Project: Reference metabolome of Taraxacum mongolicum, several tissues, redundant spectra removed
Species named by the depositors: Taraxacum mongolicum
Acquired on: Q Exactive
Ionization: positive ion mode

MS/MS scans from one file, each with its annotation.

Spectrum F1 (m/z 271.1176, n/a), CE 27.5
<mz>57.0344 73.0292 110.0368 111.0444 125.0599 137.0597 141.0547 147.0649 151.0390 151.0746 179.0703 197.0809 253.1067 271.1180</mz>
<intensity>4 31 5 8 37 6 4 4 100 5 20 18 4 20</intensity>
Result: Likely formula C13H18O6 ([M+H]+, ion C13H19O6+). Likely class: Organooxygen compounds. Estimated probability 0.97.
Ranked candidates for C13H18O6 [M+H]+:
COc1cc(C(=O)CCOCC(O)CO)ccc1O (in silico), p=18%
other, p=82%
Assigned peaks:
271.1180 = C13H19O6+ (precursor)
197.0809 = C10H13O4+
179.0703 = C10H11O3+
151.0390 = C8H7O3+
147.0649 = C6H11O4+
141.0547 = C7H9O3+
137.0597 = C8H9O2+
125.0599 = C7H9O2+
111.0444 = C6H7O2+
73.0292 = C3H5O2+

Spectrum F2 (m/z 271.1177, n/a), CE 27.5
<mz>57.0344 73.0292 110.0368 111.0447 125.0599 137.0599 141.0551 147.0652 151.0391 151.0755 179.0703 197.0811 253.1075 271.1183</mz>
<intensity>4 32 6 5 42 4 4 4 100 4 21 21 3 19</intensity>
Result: Likely formula C13H18O6 ([M+H]+, ion C13H19O6+). Likely class: Organooxygen compounds. Estimated probability 0.97.
Ranked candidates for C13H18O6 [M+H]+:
COc1cc(C(=O)CCOCC(O)CO)ccc1O (in silico), p=18%
other, p=82%
Assigned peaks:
271.1183 = C13H19O6+ (precursor)
197.0811 = C10H13O4+
179.0703 = C10H11O3+
151.0391 = C8H7O3+
147.0652 = C6H11O4+
141.0551 = C7H9O3+
125.0599 = C7H9O2+
111.0447 = C6H7O2+
73.0292 = C3H5O2+
57.0344 = C3H5O+

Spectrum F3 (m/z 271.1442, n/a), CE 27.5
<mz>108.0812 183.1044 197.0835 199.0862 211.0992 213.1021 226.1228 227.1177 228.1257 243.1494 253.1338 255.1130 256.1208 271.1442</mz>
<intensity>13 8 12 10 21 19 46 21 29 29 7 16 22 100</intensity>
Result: Likely formula C16H18N2O2 ([M+H]+, ion C16H19N2O2+). Estimated probability 0.89.
Assigned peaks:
271.1442 = C16H19N2O2+ (precursor)
256.1208 = C15H16N2O2+•
255.1130 = C15H15N2O2+
253.1338 = C16H17N2O+
243.1494 = C15H19N2O+
228.1257 = C14H16N2O+•
227.1177 = C14H15N2O+
226.1228 = C15H16NO+
213.1021 = C13H13N2O+
211.0992 = C14H13NO+•
199.0862 = C12H11N2O+
197.0835 = C13H11NO+•
183.1044 = C13H13N+•
108.0812 = C7H10N+

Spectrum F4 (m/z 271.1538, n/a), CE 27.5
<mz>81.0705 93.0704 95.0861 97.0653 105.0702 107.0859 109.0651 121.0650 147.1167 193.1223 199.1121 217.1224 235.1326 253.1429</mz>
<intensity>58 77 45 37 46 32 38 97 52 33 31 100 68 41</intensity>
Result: The ion is C14H23O5+. Estimated probability 0.99.
Assigned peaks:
235.1326 = C14H19O3+
217.1224 = C14H17O2+
199.1121 = C14H15O+
193.1223 = C12H17O2+
147.1167 = C11H15+
121.0650 = C8H9O+
109.0651 = C7H9O+
107.0859 = C8H11+
105.0702 = C8H9+
97.0653 = C6H9O+
95.0861 = C7H11+
93.0704 = C7H9+
81.0705 = C6H9+

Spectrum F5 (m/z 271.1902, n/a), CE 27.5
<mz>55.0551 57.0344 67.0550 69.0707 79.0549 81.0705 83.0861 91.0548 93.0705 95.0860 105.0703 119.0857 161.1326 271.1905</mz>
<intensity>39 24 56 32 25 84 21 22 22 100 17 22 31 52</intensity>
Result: The ion is C15H27O4+. Estimated probability 1.00.
Assigned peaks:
271.1905 = C15H27O4+ (precursor)
161.1326 = C12H17+
119.0857 = C9H11+
105.0703 = C8H9+
95.0860 = C7H11+
93.0705 = C7H9+
91.0548 = C7H7+
83.0861 = C6H11+
81.0705 = C6H9+
79.0549 = C6H7+
69.0707 = C5H9+
67.0550 = C5H7+
57.0344 = C3H5O+
55.0551 = C4H7+

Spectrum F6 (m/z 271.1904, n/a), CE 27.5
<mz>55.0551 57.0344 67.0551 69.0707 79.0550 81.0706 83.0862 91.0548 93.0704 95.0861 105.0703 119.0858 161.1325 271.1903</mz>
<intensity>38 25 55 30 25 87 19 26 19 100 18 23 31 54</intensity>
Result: The ion is C15H27O4+. Estimated probability 1.00.
Assigned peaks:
271.1903 = C15H27O4+ (precursor)
161.1325 = C12H17+
119.0858 = C9H11+
105.0703 = C8H9+
95.0861 = C7H11+
93.0704 = C7H9+
91.0548 = C7H7+
83.0862 = C6H11+
81.0706 = C6H9+
79.0550 = C6H7+
69.0707 = C5H9+
67.0551 = C5H7+
57.0344 = C3H5O+
55.0551 = C4H7+

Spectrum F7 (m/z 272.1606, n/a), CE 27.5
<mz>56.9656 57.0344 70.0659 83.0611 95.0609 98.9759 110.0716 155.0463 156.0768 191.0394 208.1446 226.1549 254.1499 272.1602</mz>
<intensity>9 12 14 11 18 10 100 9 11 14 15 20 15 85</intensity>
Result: Likely formula C12H21N3O4 ([M+H]+, ion C12H22N3O4+). Likely class: Carboxylic acids and derivatives. Estimated probability 0.97.
Assigned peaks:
272.1602 = C12H22N3O4+ (precursor)
254.1499 = C12H20N3O3+
226.1549 = C11H20N3O2+
208.1446 = C11H18N3O+
156.0768 = C6H10N3O2+
155.0463 = C6H7N2O3+
110.0716 = C5H8N3+
95.0609 = C5H7N2+
83.0611 = C4H7N2+
70.0659 = C4H8N+
57.0344 = C3H5O+

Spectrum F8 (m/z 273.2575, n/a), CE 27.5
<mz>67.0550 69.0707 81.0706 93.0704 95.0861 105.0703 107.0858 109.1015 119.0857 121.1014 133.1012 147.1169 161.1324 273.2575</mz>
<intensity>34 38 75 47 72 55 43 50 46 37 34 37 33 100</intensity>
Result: The ion is C20H33+. Estimated probability 1.00.
Assigned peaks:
273.2575 = C20H33+ (precursor)
161.1324 = C12H17+
147.1169 = C11H15+
133.1012 = C10H13+
121.1014 = C9H13+
119.0857 = C9H11+
109.1015 = C8H13+
107.0858 = C8H11+
105.0703 = C8H9+
95.0861 = C7H11+
93.0704 = C7H9+
81.0706 = C6H9+
69.0707 = C5H9+
67.0550 = C5H7+

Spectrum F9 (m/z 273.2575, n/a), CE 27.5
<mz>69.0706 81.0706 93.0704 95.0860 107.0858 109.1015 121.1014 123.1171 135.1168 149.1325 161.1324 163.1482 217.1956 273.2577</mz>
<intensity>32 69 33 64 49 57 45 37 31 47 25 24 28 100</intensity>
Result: The ion is C20H33+. Estimated probability 1.00.
Assigned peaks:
273.2577 = C20H33+ (precursor)
217.1956 = C16H25+
163.1482 = C12H19+
161.1324 = C12H17+
149.1325 = C11H17+
135.1168 = C10H15+
123.1171 = C9H15+
121.1014 = C9H13+
109.1015 = C8H13+
107.0858 = C8H11+
95.0860 = C7H11+
93.0704 = C7H9+
81.0706 = C6H9+
69.0706 = C5H9+

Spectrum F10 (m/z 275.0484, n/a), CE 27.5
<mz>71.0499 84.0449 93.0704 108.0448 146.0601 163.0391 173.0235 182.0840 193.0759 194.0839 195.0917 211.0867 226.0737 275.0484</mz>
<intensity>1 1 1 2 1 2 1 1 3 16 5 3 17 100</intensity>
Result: Neutral formula C13H10N2O3S ([M+H]+); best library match Ensulizole, SMILES O=S(=O)(O)c1ccc2[nH]c(-c3ccccc3)nc2c1. Belongs to Organoheterocyclic compounds / Benzimidazoles.
Assigned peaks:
275.0484 = C13H11N2O3S+ (precursor)
226.0737 = C13H10N2O2+•
211.0867 = C13H11N2O+
195.0917 = C13H11N2+
194.0839 = C13H10N2+•
193.0759 = C13H9N2+
108.0448 = C6H6NO+

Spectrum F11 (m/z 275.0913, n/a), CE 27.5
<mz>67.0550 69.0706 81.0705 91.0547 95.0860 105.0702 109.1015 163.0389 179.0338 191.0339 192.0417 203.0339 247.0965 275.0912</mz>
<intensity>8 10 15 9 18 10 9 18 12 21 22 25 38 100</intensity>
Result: The ion is C15H15O5+. Estimated probability 0.98.
Assigned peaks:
275.0912 = C15H15O5+ (precursor)
247.0965 = C14H15O4+
203.0339 = C11H7O4+
192.0417 = C10H8O4+•
191.0339 = C10H7O4+
179.0338 = C9H7O4+
163.0389 = C9H7O3+
105.0702 = C8H9+
95.0860 = C7H11+
91.0547 = C7H7+
81.0705 = C6H9+
69.0706 = C5H9+
67.0550 = C5H7+

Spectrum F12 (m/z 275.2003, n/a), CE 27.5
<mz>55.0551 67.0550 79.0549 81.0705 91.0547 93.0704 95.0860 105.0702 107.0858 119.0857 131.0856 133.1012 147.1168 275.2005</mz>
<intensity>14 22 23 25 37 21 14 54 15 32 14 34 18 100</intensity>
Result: The ion is C18H27O2+. Estimated probability 1.00.
Assigned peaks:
275.2005 = C18H27O2+ (precursor)
147.1168 = C11H15+
133.1012 = C10H13+
131.0856 = C10H11+
119.0857 = C9H11+
107.0858 = C8H11+
105.0702 = C8H9+
95.0860 = C7H11+
93.0704 = C7H9+
91.0547 = C7H7+
81.0705 = C6H9+
79.0549 = C6H7+
67.0550 = C5H7+
55.0551 = C4H7+

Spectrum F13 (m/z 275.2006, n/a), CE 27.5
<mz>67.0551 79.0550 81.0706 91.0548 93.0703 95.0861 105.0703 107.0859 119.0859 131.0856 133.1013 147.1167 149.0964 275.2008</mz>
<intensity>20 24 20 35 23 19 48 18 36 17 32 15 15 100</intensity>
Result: The ion is C18H27O2+. Likely class: Fatty Acyls. Estimated probability 1.00.
Assigned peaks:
275.2008 = C18H27O2+ (precursor)
149.0964 = C10H13O+
147.1167 = C11H15+
133.1013 = C10H13+
131.0856 = C10H11+
119.0859 = C9H11+
107.0859 = C8H11+
105.0703 = C8H9+
95.0861 = C7H11+
93.0703 = C7H9+
91.0548 = C7H7+
81.0706 = C6H9+
79.0550 = C6H7+
67.0551 = C5H7+

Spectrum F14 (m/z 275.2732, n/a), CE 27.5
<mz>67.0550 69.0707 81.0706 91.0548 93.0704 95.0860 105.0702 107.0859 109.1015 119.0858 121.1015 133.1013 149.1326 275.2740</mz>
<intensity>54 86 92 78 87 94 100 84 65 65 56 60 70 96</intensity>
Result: The ion is C20H35+. Estimated probability 1.00.
Assigned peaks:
275.2740 = C20H35+ (precursor)
149.1326 = C11H17+
133.1013 = C10H13+
121.1015 = C9H13+
119.0858 = C9H11+
109.1015 = C8H13+
107.0859 = C8H11+
105.0702 = C8H9+
95.0860 = C7H11+
93.0704 = C7H9+
91.0548 = C7H7+
81.0706 = C6H9+
69.0707 = C5H9+
67.0550 = C5H7+

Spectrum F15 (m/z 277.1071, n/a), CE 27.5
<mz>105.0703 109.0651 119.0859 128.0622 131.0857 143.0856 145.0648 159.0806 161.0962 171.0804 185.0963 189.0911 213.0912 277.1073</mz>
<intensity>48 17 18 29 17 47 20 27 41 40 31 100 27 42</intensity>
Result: Likely formula C15H16O5 ([M+H]+, ion C15H17O5+). Estimated probability 0.76.
Assigned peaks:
277.1073 = C15H17O5+ (precursor)
213.0912 = C14H13O2+
189.0911 = C12H13O2+
185.0963 = C13H13O+
171.0804 = C12H11O+
161.0962 = C11H13O+
159.0806 = C11H11O+
145.0648 = C10H9O+
143.0856 = C11H11+
131.0857 = C10H11+
128.0622 = C10H8+•
119.0859 = C9H11+
109.0651 = C7H9O+
105.0703 = C8H9+

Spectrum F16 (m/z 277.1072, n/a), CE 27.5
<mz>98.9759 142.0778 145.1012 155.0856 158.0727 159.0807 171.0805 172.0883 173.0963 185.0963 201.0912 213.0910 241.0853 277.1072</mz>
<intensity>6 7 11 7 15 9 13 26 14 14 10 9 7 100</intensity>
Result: Likely formula C15H16O5 ([M+H]+, ion C15H17O5+). Estimated probability 0.91.
Assigned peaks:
277.1072 = C15H17O5+ (precursor)
213.0910 = C14H13O2+
201.0912 = C13H13O2+
185.0963 = C13H13O+
173.0963 = C12H13O+
172.0883 = C12H12O+•
171.0805 = C12H11O+
159.0807 = C11H11O+
158.0727 = C11H10O+•
155.0856 = C12H11+
145.1012 = C11H13+
142.0778 = C11H10+•

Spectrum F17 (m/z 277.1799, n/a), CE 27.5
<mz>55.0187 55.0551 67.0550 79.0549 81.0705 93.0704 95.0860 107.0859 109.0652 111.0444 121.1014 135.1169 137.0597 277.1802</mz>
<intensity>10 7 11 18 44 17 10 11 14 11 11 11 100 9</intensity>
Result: The ion is C17H25O3+. Estimated probability 1.00.
Assigned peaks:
277.1802 = C17H25O3+ (precursor)
137.0597 = C8H9O2+
135.1169 = C10H15+
121.1014 = C9H13+
111.0444 = C6H7O2+
109.0652 = C7H9O+
107.0859 = C8H11+
95.0860 = C7H11+
93.0704 = C7H9+
81.0705 = C6H9+
79.0549 = C6H7+
67.0550 = C5H7+
55.0551 = C4H7+
55.0187 = C3H3O+

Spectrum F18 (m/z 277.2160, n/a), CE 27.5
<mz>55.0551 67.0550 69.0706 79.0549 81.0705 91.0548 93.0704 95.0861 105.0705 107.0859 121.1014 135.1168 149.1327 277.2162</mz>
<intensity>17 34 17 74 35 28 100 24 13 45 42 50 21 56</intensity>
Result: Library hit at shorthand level: FA 18:3;O | C18H30O3 | [M+H-H2O]+. (fatty acid).
Assigned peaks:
277.2162 = C18H29O2+ (precursor)
149.1327 = C11H17+
135.1168 = C10H15+
121.1014 = C9H13+
107.0859 = C8H11+
105.0705 = C8H9+
95.0861 = C7H11+
93.0704 = C7H9+
91.0548 = C7H7+
81.0705 = C6H9+
79.0549 = C6H7+
69.0706 = C5H9+
67.0550 = C5H7+
55.0551 = C4H7+

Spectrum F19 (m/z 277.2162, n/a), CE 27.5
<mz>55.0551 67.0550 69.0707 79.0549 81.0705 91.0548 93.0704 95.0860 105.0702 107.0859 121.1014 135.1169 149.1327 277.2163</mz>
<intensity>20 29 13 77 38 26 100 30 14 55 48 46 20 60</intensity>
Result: The ion is C18H29O2+. Estimated probability 1.00.
Assigned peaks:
277.2163 = C18H29O2+ (precursor)
149.1327 = C11H17+
135.1169 = C10H15+
121.1014 = C9H13+
107.0859 = C8H11+
105.0702 = C8H9+
95.0860 = C7H11+
93.0704 = C7H9+
91.0548 = C7H7+
81.0705 = C6H9+
79.0549 = C6H7+
69.0707 = C5H9+
67.0550 = C5H7+
55.0551 = C4H7+

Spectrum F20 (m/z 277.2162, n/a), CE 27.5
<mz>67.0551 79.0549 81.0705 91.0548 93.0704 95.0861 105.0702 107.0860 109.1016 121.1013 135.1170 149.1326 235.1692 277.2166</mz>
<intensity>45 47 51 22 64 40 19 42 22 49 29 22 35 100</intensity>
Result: The ion is C18H29O2+. Estimated probability 1.00.
Assigned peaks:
277.2166 = C18H29O2+ (precursor)
235.1692 = C15H23O2+
149.1326 = C11H17+
135.1170 = C10H15+
121.1013 = C9H13+
109.1016 = C8H13+
107.0860 = C8H11+
105.0702 = C8H9+
95.0861 = C7H11+
93.0704 = C7H9+
91.0548 = C7H7+
81.0705 = C6H9+
79.0549 = C6H7+
67.0551 = C5H7+

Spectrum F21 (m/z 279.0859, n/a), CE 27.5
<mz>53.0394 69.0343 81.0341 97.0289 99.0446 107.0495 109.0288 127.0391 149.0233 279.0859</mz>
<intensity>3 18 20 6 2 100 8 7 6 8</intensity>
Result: The ion is C14H15O6+. Estimated probability 0.98.
Assigned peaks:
279.0859 = C14H15O6+ (precursor)
149.0233 = C8H5O3+
127.0391 = C6H7O3+
109.0288 = C6H5O2+
107.0495 = C7H7O+
97.0289 = C5H5O2+
81.0341 = C5H5O+
69.0343 = C4H5O+

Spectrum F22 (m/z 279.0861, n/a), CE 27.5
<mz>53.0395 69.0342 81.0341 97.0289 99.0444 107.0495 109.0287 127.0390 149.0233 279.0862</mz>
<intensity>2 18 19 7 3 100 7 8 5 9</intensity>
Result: The ion is C14H15O6+. Estimated probability 0.98.
Assigned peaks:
279.0862 = C14H15O6+ (precursor)
149.0233 = C8H5O3+
127.0390 = C6H7O3+
109.0287 = C6H5O2+
107.0495 = C7H7O+
97.0289 = C5H5O2+
81.0341 = C5H5O+
69.0342 = C4H5O+

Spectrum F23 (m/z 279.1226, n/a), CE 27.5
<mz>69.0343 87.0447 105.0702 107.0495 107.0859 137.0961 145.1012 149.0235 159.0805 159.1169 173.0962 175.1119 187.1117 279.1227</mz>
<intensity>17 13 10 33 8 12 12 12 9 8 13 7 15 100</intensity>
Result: Likely formula C15H18O5 ([M+H]+, ion C15H19O5+). Estimated probability 0.92.
Ranked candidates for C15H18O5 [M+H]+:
dictamdiol A, CC1=C2C(O)C(=O)OC(c3ccoc3)C2(C)CCC1O, p=9%
CC1CC(=O)C=C2CC3(C(=O)OC4OC43C)C(O)C21C, p=4%
other, p=87%
Assigned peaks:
279.1227 = C15H19O5+ (precursor)
187.1117 = C13H15O+
175.1119 = C12H15O+
173.0962 = C12H13O+
159.1169 = C12H15+
159.0805 = C11H11O+
149.0235 = C8H5O3+
145.1012 = C11H13+
137.0961 = C9H13O+
107.0859 = C8H11+
107.0495 = C7H7O+
105.0702 = C8H9+
87.0447 = C4H7O2+
69.0343 = C4H5O+

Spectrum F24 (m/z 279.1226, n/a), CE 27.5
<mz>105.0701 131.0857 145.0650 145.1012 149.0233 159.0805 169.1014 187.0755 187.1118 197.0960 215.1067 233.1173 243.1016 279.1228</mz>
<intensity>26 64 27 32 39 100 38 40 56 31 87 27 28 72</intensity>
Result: Likely formula C15H18O5 ([M+H]+, ion C15H19O5+). Likely class: Prenol lipids. Estimated probability 0.95.
Assigned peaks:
279.1228 = C15H19O5+ (precursor)
243.1016 = C15H15O3+
233.1173 = C14H17O3+
215.1067 = C14H15O2+
197.0960 = C14H13O+
187.1118 = C13H15O+
187.0755 = C12H11O2+
169.1014 = C13H13+
159.0805 = C11H11O+
149.0233 = C8H5O3+
145.1012 = C11H13+
145.0650 = C10H9O+
131.0857 = C10H11+
105.0701 = C8H9+

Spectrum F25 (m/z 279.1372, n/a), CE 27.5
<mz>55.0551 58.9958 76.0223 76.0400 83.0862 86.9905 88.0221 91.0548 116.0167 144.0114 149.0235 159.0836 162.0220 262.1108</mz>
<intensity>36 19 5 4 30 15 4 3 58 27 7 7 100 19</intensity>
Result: The ion is C11H23N2O4S+. Estimated probability 0.99.
Assigned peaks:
262.1108 = C11H20NO4S+
162.0220 = C5H8NO3S+
159.0836 = C8H15OS+
149.0235 = C8H5O3+
144.0114 = C5H6NO2S+
116.0167 = C4H6NOS+
88.0221 = C3H6NS+
86.9905 = C3H3OS+
83.0862 = C6H11+
76.0223 = C2H6NS+
58.9958 = C2H3S+
55.0551 = C4H7+

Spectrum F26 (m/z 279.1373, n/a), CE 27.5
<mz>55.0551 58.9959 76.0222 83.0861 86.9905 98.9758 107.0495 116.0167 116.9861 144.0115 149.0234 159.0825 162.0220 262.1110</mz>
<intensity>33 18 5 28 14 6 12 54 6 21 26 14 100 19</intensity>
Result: The ion is C11H23N2O4S+. Likely class: Carboxylic acids and derivatives. Estimated probability 0.99.
Assigned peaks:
262.1110 = C11H20NO4S+
162.0220 = C5H8NO3S+
149.0234 = C8H5O3+
144.0115 = C5H6NO2S+
116.0167 = C4H6NOS+
107.0495 = C7H7O+
98.9758 = H3O4S+
86.9905 = C3H3OS+
83.0861 = C6H11+
76.0222 = C2H6NS+
58.9959 = C2H3S+
55.0551 = C4H7+

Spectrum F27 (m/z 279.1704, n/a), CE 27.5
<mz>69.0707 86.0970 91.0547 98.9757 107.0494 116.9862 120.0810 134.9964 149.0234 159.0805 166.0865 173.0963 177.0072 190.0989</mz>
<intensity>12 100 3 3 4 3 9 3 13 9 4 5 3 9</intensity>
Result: Likely formula C15H22N2O3 ([M+H]+, ion C15H23N2O3+). Likely class: Carboxylic acids and derivatives. Estimated probability 0.95.
Ranked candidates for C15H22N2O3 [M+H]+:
H-Ile-Phe, CCC(C)C(N)C(=O)NC(Cc1ccccc1)C(=O)O, p=17%
H-Leu-Phe-OH, CC(C)CC(N)C(=O)NC(Cc1ccccc1)C(=O)O, p=6%
other, p=77%
Assigned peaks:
173.0963 = C12H13O+
166.0865 = C9H12NO2+
159.0805 = C11H11O+
149.0234 = C8H5O3+
120.0810 = C8H10N+
86.0970 = C5H12N+
69.0707 = C5H9+

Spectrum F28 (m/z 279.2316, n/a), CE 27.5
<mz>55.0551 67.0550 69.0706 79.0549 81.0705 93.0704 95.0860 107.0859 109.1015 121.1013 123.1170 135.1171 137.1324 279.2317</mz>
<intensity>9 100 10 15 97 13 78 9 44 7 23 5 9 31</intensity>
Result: The ion is C18H31O2+. Likely class: Fatty Acyls. Estimated probability 1.00.
Assigned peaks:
279.2317 = C18H31O2+ (precursor)
137.1324 = C10H17+
135.1171 = C10H15+
123.1170 = C9H15+
121.1013 = C9H13+
109.1015 = C8H13+
107.0859 = C8H11+
95.0860 = C7H11+
93.0704 = C7H9+
81.0705 = C6H9+
79.0549 = C6H7+
69.0706 = C5H9+
67.0550 = C5H7+
55.0551 = C4H7+

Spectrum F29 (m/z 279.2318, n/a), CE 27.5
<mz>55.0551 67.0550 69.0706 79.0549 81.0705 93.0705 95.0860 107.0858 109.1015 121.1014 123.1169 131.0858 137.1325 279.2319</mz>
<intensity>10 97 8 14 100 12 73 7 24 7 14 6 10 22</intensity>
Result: The ion is C18H31O2+. Likely class: Fatty Acyls. Estimated probability 1.00.
Assigned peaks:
279.2319 = C18H31O2+ (precursor)
137.1325 = C10H17+
131.0858 = C10H11+
123.1169 = C9H15+
121.1014 = C9H13+
109.1015 = C8H13+
107.0858 = C8H11+
95.0860 = C7H11+
93.0705 = C7H9+
81.0705 = C6H9+
79.0549 = C6H7+
69.0706 = C5H9+
67.0550 = C5H7+
55.0551 = C4H7+

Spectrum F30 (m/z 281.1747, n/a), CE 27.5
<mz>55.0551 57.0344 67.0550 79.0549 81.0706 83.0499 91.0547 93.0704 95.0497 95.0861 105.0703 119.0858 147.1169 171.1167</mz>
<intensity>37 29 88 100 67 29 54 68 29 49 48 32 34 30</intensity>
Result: The ion is C16H25O4+. Estimated probability 1.00.
Assigned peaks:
171.1167 = C13H15+
147.1169 = C11H15+
119.0858 = C9H11+
105.0703 = C8H9+
95.0861 = C7H11+
95.0497 = C6H7O+
93.0704 = C7H9+
91.0547 = C7H7+
83.0499 = C5H7O+
81.0706 = C6H9+
79.0549 = C6H7+
67.0550 = C5H7+
57.0344 = C3H5O+
55.0551 = C4H7+
